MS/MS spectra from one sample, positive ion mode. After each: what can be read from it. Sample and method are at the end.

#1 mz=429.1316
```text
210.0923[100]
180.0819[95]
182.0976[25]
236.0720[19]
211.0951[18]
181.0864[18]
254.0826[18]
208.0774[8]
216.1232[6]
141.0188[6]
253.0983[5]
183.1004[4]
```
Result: C21H21N2O8+; most likely C21H20N2O8 as [M+H]+. No structure assigned. Elutes at 235 s.
Possible structures for C21H20N2O8 [M+H]+ (probability): O=C(O)C1OC(NC(=O)N2c3ccccc3C3OC3c3ccccc32)C(O)C(O)C1O 41%; O=C1Cc2ccccc2N(C(=O)NC2OC(C(=O)O)C(O)C(O)C2O)c2ccccc21 12%; NC(=O)N1c2ccccc2C=C(OC2OC(C(=O)O)C(O)C(O)C2O)c2ccccc21 9%; something else 38%

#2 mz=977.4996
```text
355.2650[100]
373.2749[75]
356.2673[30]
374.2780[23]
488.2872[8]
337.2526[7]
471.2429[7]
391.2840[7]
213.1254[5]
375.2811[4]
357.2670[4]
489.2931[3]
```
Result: Ion formula C48H81O16S2+; adduct and structure open. Elutes at 250 s.
Possible structures for C24H40O8S [2M+H]+ (probability): Cholic acid 3-sulfate, CC(CCC(=O)O)C1CCC2C3C(O)CC4CC(OS(=O)(=O)O)CCC4(C)C3CC(O)C12C 13%; something else 87%

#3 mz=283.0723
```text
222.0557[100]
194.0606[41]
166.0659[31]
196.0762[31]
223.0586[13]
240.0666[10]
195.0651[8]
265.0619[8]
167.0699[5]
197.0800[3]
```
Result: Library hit: c1ccc(-n2c(=O)[nH]c(=O)c3ccccc32)c(C(=O)O)c1; C15H10N2O4; [M+H]+. Elutes at 252 s.

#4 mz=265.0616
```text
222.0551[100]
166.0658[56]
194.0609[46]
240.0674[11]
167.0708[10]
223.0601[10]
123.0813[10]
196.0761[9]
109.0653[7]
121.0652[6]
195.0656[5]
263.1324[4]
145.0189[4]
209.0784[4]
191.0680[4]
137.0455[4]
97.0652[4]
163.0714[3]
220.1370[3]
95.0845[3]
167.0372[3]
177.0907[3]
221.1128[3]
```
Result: Ion formula C15H9N2O3+; adduct and structure open. Elutes at 253 s.
Possible structures for C15H10N2O4 [M+H-H2O]+ (probability): 2-(2,4-dioxoquinazolin-1-yl)benzoic acid, O=C(O)c1ccccc1-n1c(=O)[nH]c(=O)c2ccccc21 30%; something else 70%

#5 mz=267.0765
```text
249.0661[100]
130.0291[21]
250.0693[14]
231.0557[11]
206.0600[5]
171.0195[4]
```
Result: Tentative composition C15H11N2O3+. Elutes at 263 s.

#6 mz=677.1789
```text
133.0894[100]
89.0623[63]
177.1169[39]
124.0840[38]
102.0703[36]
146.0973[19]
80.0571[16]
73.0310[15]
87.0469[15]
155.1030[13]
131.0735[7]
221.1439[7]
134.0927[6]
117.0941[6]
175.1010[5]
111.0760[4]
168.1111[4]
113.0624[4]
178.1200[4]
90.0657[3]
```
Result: Unknown. Elutes at 318 s.

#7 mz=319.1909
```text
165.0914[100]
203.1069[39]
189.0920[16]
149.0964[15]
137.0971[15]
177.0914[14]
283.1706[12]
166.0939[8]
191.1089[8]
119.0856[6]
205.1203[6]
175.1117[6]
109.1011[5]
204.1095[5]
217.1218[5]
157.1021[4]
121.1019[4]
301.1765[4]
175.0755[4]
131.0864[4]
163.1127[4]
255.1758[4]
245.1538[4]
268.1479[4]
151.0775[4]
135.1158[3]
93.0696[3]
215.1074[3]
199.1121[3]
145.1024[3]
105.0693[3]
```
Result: C19H27O4+; most likely C19H26O4 as [M+H]+. No structure assigned. Elutes at 340 s.
Possible structures for C19H26O4 [M+H]+ (probability): Cc1c(C)c2c(c(C)c1O)C=CC(C)(CCCC(C)C(=O)O)O2 (in silico) 12%; something else 88%

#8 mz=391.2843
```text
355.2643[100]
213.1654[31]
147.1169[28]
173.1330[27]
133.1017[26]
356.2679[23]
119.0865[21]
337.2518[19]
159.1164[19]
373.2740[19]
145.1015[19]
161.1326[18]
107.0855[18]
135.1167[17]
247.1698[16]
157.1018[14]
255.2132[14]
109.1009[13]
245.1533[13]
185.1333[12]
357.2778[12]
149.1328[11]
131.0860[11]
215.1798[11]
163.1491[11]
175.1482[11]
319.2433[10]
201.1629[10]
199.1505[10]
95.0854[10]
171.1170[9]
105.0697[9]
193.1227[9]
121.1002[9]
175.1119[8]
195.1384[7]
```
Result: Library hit: cholic acid; C24H40O5; [M+H-H2O]+; C1(O)CC2C(C(O)CC3CC(O)CCC32C)C2CCC(C(C)CCC(=O)O)C12C. Could also be Muricholic acid (CC(CCC(=O)O)C1CCC2C3C(O)C(O)C4CC(O)CCC4(C)C3CCC12C). Elutes at 340 s.

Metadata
Organism: Homo sapiens
Acquired on: maXis
Extract: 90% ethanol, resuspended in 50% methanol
Material: feces (swab extract)
Method: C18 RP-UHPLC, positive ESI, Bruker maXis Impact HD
Dataset: feeding study
